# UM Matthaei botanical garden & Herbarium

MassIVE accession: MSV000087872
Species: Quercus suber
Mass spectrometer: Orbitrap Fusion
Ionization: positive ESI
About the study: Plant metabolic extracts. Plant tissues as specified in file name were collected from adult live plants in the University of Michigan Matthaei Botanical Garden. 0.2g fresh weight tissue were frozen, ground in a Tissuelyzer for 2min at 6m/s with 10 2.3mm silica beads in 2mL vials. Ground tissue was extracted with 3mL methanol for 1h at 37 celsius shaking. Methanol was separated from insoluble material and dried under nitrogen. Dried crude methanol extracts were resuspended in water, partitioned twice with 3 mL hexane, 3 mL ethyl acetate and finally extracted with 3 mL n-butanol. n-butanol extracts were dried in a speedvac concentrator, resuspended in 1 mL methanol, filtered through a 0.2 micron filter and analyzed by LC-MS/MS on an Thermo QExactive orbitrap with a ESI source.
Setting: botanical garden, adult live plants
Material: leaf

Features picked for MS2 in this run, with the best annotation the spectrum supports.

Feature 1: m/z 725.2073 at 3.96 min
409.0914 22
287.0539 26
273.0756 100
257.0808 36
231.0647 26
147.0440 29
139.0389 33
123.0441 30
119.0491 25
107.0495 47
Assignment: C36H37O16+; most likely C36H36O16 as [M+H]+. No structure assigned. Class: Flavonoids. Confidence 0.96.
Peak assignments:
107.0495 C7H7O+
119.0491 C8H7O+
123.0441 C7H7O2+
139.0389 C7H7O3+
147.0440 C9H7O2+
231.0647 C13H11O4+
257.0808 C15H13O4+
273.0756 C15H13O5+
409.0914 C22H17O8+
Candidates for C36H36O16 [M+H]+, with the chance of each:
OCC1OC(OC2Cc3c(O)cc(O)c(C4c5c(O)cc(O)cc5OC(c5ccc(O)cc5)C4O)c3OC2c2ccc(O)c(O)c2)C(O)C(O)C1O 9%
OCC1OC(OC2C(c3ccc(O)cc3)Oc3cc(O)cc(O)c3C2c2c(O)cc(O)c3c2OC(c2ccc(O)c(O)c2)C(O)C3)C(O)C(O)C1O 4%
other 87%

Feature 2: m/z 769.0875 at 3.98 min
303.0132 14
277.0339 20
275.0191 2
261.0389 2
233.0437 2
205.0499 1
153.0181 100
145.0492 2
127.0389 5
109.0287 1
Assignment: Ion formula C34H25O21+; adduct and structure open. Class: Tannins. Confidence 0.98.
Peak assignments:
127.0389 C6H7O3+
153.0181 C7H5O4+
277.0339 C13H9O7+

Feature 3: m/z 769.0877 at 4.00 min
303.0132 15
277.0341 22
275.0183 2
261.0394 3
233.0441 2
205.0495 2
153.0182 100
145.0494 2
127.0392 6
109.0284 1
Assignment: Ion formula C34H25O21+; adduct and structure open. Class: Tannins. Confidence 0.98.
Peak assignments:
127.0392 C6H7O3+
153.0182 C7H5O4+
277.0341 C13H9O7+

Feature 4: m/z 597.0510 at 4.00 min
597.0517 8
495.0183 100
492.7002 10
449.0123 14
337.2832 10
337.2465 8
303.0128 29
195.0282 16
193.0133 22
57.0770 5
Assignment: C27H17O16+; most likely C27H16O16 as [M+H]+. No structure assigned. Class: Tannins. Confidence 0.92.
Peak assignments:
193.0133 C9H5O5+
195.0282 C9H7O5+
597.0517 C27H17O16+ precursor

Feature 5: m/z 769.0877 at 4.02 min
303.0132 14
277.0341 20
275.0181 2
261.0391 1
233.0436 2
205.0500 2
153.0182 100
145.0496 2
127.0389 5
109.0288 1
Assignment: Ion formula C34H25O21+; adduct and structure open. Class: Tannins. Confidence 0.98.
Peak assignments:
127.0389 C6H7O3+
153.0182 C7H5O4+
277.0341 C13H9O7+

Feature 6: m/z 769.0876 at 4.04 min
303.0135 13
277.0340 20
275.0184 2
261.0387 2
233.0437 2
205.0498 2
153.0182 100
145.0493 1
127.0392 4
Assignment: Ion formula C34H25O21+; adduct and structure open. Class: Tannins. Confidence 0.98.
Peak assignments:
127.0392 C6H7O3+
153.0182 C7H5O4+
277.0340 C13H9O7+

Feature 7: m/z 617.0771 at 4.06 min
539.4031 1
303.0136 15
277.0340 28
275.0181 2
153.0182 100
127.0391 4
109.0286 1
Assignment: Ion formula C27H21O17+; adduct and structure open. Class: Tannins. Confidence 0.99.
Peak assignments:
127.0391 C6H7O3+
153.0182 C7H5O4+
277.0340 C13H9O7+

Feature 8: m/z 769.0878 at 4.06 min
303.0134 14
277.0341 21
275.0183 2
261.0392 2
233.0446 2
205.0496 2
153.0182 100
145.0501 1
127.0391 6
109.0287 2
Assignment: Ion formula C34H25O21+; adduct and structure open. Class: Tannins. Confidence 0.98.
Peak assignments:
127.0391 C6H7O3+
153.0182 C7H5O4+
277.0341 C13H9O7+

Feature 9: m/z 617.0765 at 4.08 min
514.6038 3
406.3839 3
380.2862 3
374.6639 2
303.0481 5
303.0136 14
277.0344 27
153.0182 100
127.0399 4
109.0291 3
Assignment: Ion formula C27H21O17+; adduct and structure open. Class: Tannins. Confidence 0.99.
Peak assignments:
127.0399 C6H7O3+
153.0182 C7H5O4+
277.0344 C13H9O7+

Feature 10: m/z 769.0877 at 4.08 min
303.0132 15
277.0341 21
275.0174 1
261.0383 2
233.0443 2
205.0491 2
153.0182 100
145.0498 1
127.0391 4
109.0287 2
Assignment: Ion formula C34H25O21+; adduct and structure open. Class: Tannins. Confidence 0.98.
Peak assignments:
127.0391 C6H7O3+
153.0182 C7H5O4+
277.0341 C13H9O7+

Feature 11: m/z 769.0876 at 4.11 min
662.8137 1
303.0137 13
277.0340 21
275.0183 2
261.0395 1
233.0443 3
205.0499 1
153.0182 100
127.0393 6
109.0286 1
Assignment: Ion formula C34H25O21+; adduct and structure open. Class: Tannins. Confidence 0.98.
Peak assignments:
127.0393 C6H7O3+
153.0182 C7H5O4+
277.0340 C13H9O7+

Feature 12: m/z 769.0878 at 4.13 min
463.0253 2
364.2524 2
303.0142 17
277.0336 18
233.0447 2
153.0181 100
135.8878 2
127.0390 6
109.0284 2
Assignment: Ion formula C34H25O21+; adduct and structure open. Class: Tannins. Confidence 0.98.
Peak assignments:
127.0390 C6H7O3+
153.0181 C7H5O4+
277.0336 C13H9O7+

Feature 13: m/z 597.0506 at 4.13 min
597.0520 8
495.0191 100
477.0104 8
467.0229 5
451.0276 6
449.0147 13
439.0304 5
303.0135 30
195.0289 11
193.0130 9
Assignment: C27H17O16+; most likely C27H16O16 as [M+H]+. No structure assigned. Class: Tannins. Confidence 0.95.
Peak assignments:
193.0130 C9H5O5+
195.0289 C9H7O5+
439.0304 C21H11O11+ (C6H6O5 lost)
597.0520 C27H17O16+ precursor

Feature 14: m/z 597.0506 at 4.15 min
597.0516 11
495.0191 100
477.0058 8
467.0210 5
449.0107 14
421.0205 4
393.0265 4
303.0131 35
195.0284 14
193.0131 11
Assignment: C27H17O16+; most likely C27H16O16 as [M+H]+. No structure assigned. Class: Tannins. Confidence 0.95.
Peak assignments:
193.0131 C9H5O5+
195.0284 C9H7O5+
597.0516 C27H17O16+ precursor

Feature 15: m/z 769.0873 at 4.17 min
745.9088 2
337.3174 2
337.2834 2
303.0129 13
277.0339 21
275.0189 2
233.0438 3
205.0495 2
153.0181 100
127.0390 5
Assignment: Ion formula C34H25O21+; adduct and structure open. Class: Tannins. Confidence 0.98.
Peak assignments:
127.0390 C6H7O3+
153.0181 C7H5O4+
277.0339 C13H9O7+

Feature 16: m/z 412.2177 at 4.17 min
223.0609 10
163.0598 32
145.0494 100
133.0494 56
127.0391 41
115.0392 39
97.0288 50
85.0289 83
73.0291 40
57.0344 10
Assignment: [M+NH4]+ of 3-Hexenylvicianoside (C17H30O10); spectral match. CCC=CCCOC1OC(COC2OCC(O)C(O)C2O)C(O)C(O)C1O A positional isomer or stereoisomer could give the same spectrum. Compound class: Lipids and lipid-like molecules > Fatty Acyls.
Peak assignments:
57.0344 C3H5O+
73.0291 C3H5O2+
85.0289 C4H5O2+
97.0288 C5H5O2+
115.0392 C5H7O3+
127.0391 C6H7O3+
133.0494 C5H9O4+
145.0494 C6H9O4+
163.0598 C6H11O5+
223.0609 C11H11O5+ (C6H23NO5 lost)

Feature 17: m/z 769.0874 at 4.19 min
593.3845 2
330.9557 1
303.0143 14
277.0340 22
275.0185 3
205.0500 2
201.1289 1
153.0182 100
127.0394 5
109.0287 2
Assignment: Ion formula C34H25O21+; adduct and structure open. Class: Tannins. Confidence 0.98.
Peak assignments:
127.0394 C6H7O3+
153.0182 C7H5O4+
277.0340 C13H9O7+

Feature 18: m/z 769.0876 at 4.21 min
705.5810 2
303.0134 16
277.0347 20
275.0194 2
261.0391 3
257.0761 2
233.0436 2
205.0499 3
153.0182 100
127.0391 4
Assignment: Ion formula C34H25O21+; adduct and structure open. Class: Tannins. Confidence 0.98.
Peak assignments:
127.0391 C6H7O3+
153.0182 C7H5O4+
277.0347 C13H9O7+

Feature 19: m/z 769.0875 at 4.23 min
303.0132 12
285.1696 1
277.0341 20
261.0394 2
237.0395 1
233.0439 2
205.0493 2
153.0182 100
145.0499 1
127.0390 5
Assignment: Ion formula C34H25O21+; adduct and structure open. Class: Tannins. Confidence 0.98.
Peak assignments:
127.0390 C6H7O3+
153.0182 C7H5O4+
277.0341 C13H9O7+

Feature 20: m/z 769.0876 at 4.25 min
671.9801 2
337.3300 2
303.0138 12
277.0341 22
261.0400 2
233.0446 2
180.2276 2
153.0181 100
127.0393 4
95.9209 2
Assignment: Ion formula C34H25O21+; adduct and structure open. Class: Tannins. Confidence 0.98.
Peak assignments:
127.0393 C6H7O3+
153.0181 C7H5O4+
277.0341 C13H9O7+

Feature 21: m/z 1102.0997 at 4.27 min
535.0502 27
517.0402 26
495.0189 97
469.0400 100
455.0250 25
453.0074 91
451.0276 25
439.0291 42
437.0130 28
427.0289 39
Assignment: Ion formula C48H32NO30+; adduct and structure open. Class: Tannins. Confidence 0.91.
Peak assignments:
427.0289 C20H11O11+
439.0291 C21H11O11+
455.0250 C21H11O12+
469.0400 C22H13O12+

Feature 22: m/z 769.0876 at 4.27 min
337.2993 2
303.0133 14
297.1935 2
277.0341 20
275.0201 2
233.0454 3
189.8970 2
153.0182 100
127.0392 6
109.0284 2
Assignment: Ion formula C34H25O21+; adduct and structure open. Class: Tannins. Confidence 0.98.
Peak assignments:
127.0392 C6H7O3+
153.0182 C7H5O4+
277.0341 C13H9O7+

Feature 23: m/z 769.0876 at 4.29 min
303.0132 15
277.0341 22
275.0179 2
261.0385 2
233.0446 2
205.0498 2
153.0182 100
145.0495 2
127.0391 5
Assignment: Ion formula C34H25O21+; adduct and structure open. Class: Tannins. Confidence 0.98.
Peak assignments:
127.0391 C6H7O3+
153.0182 C7H5O4+
277.0341 C13H9O7+

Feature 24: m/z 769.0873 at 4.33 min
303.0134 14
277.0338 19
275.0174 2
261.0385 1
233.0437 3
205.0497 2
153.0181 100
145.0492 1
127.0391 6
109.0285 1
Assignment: Ion formula C34H25O21+; adduct and structure open. Class: Tannins. Confidence 0.98.
Peak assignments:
127.0391 C6H7O3+
153.0181 C7H5O4+
277.0338 C13H9O7+

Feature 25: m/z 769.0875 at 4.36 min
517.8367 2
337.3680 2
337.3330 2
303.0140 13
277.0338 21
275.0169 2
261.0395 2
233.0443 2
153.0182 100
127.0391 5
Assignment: Ion formula C34H25O21+; adduct and structure open. Class: Tannins. Confidence 0.98.
Peak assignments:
127.0391 C6H7O3+
153.0182 C7H5O4+
277.0338 C13H9O7+

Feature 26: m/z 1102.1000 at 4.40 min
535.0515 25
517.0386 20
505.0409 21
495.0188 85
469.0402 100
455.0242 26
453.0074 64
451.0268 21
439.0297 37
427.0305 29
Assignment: Ion formula C48H32NO30+; adduct and structure open. Class: Tannins. Confidence 0.91.
Peak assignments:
427.0305 C20H11O11+
439.0297 C21H11O11+
455.0242 C21H11O12+
469.0402 C22H13O12+
505.0409 C25H13O12+

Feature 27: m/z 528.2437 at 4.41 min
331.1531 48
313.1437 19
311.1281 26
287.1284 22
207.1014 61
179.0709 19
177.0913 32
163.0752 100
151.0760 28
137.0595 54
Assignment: C25H38NO11+; most likely C25H34O11 as [M+NH4]+. No structure assigned. Confidence 0.96.
Peak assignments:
137.0595 C8H9O2+
151.0760 C9H11O2+
163.0752 C10H11O2+
177.0913 C11H13O2+
179.0709 C10H11O3+
207.1014 C12H15O3+
287.1284 C17H19O4+

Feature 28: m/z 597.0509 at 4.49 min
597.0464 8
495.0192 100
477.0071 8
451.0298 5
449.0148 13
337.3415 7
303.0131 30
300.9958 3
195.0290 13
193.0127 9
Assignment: C27H17O16+; most likely C27H16O16 as [M+H]+. No structure assigned. Class: Tannins. Confidence 0.94.
Peak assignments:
193.0127 C9H5O5+
195.0290 C9H7O5+
597.0464 C27H17O16+ precursor

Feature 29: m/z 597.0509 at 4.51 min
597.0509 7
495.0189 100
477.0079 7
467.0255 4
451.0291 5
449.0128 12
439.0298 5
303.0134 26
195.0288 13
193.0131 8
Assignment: C27H17O16+; most likely C27H16O16 as [M+H]+. No structure assigned. Class: Tannins. Confidence 0.95.
Peak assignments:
193.0131 C9H5O5+
195.0288 C9H7O5+
439.0298 C21H11O11+ (C6H6O5 lost)
597.0509 C27H17O16+ precursor

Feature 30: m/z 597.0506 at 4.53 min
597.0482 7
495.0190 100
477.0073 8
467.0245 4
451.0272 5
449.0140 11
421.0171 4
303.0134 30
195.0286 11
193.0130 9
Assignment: C27H17O16+; most likely C27H16O16 as [M+H]+. No structure assigned. Class: Tannins. Confidence 0.95.
Peak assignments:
193.0130 C9H5O5+
195.0286 C9H7O5+
597.0482 C27H17O16+ precursor

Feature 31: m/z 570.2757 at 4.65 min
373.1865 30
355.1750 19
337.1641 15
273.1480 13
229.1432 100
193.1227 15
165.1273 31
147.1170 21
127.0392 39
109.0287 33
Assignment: C24H44NO14+; most likely C24H40O14 as [M+NH4]+. No structure assigned. Confidence 0.98.
Peak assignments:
109.0287 C6H5O2+
127.0392 C6H7O3+
147.1170 C11H15+
165.1273 C11H17O+
193.1227 C12H17O2+
229.1432 C12H21O4+
273.1480 C17H21O3+
373.1865 C18H29O8+ (C6H15NO6 lost)

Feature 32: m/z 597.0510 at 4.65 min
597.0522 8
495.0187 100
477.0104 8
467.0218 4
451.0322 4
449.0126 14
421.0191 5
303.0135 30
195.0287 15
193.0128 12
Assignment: C27H17O16+; most likely C27H16O16 as [M+H]+. No structure assigned. Class: Tannins. Confidence 0.95.
Peak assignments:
193.0128 C9H5O5+
195.0287 C9H7O5+
597.0522 C27H17O16+ precursor

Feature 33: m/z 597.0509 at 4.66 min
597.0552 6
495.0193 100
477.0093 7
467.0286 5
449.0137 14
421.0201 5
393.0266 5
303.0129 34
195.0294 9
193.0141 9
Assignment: C27H17O16+; most likely C27H16O16 as [M+H]+. No structure assigned. Class: Tannins. Confidence 0.95.
Peak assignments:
193.0141 C9H5O5+
195.0294 C9H7O5+
597.0552 C27H17O16+ precursor

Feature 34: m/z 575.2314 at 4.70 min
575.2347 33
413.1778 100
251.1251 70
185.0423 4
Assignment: C24H40NaO14+; most likely C24H40O14 as [M+Na]+. No structure assigned. Class: Fatty Acyls. Confidence 0.98.
Peak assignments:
185.0423 C6H10NaO5+
251.1251 C12H20NaO4+
413.1778 C18H30NaO9+ (C6H10O5 lost)
575.2347 C24H40NaO14+ precursor

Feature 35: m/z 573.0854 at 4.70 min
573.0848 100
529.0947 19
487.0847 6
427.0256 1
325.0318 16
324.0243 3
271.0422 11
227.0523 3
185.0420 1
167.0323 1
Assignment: [M+Na]+ of C24H22O15. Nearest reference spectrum Quercetin 3-O-malonylglucoside, O=C(O)CC(=O)OCC1OC(Oc2c(-c3ccc(O)c(O)c3)oc3cc(O)cc(O)c3c2=O)C(O)C(O)C1O; the fit is partial, so an isomer is as likely. (Flavonoids).
Peak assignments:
167.0323 C6H8NaO4+
185.0420 C6H10NaO5+
227.0523 C8H12NaO6+
271.0422 C9H12NaO8+
324.0243 C15H9NaO7+•
325.0318 C15H10NaO7+
487.0847 C21H20NaO12+ (C3H2O3 lost)
529.0947 C23H22NaO13+ (CO2 lost)
573.0848 C24H22NaO15+ precursor

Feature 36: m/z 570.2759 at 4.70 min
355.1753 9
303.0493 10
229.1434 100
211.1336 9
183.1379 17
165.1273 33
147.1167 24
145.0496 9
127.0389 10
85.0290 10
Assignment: C24H44NO14+; most likely C24H40O14 as [M+NH4]+. No structure assigned. Confidence 0.98.
Peak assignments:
85.0290 C4H5O2+
127.0389 C6H7O3+
145.0496 C6H9O4+
147.1167 C11H15+
165.1273 C11H17O+
183.1379 C11H19O2+
211.1336 C12H19O3+
229.1434 C12H21O4+
303.0493 C15H11O7+

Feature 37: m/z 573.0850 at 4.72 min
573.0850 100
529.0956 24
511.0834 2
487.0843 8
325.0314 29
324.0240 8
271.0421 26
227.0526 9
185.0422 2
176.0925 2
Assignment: [M+Na]+ of C24H22O15. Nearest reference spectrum Quercetin 3-O-malonylglucoside, O=C(O)CC(=O)OCC1OC(Oc2c(-c3ccc(O)c(O)c3)oc3cc(O)cc(O)c3c2=O)C(O)C(O)C1O; the fit is partial, so an isomer is as likely. (Flavonoids).
Peak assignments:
185.0422 C6H10NaO5+
227.0526 C8H12NaO6+
271.0421 C9H12NaO8+
324.0240 C15H9NaO7+•
325.0314 C15H10NaO7+
487.0843 C21H20NaO12+ (C3H2O3 lost)
529.0956 C23H22NaO13+ (CO2 lost)
573.0850 C24H22NaO15+ precursor

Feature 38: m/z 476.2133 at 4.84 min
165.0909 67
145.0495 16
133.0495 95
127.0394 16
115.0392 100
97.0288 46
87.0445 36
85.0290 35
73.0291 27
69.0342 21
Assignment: C21H34NO11+; most likely C21H30O11 as [M+NH4]+. No structure assigned. Class: Organooxygen compounds. Confidence 0.98.
Peak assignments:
69.0342 C4H5O+
73.0291 C3H5O2+
85.0290 C4H5O2+
87.0445 C4H7O2+
97.0288 C5H5O2+
115.0392 C5H7O3+
127.0394 C6H7O3+
133.0495 C5H9O4+
145.0495 C6H9O4+
165.0909 C10H13O2+
Candidates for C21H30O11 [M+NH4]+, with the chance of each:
2-Methoxy-4-allylphenyl 6-O-apio-furanosyl-glucopyranoside, C=CCc1ccc(OC2OC(COC3OCC(O)(CO)C3O)C(O)C(O)C2O)c(OC)c1 50%
Gein, C=CCc1ccc(OC2OC(COC3OCC(O)C(O)C3O)C(O)C(O)C2O)c(OC)c1 4%
other 46%
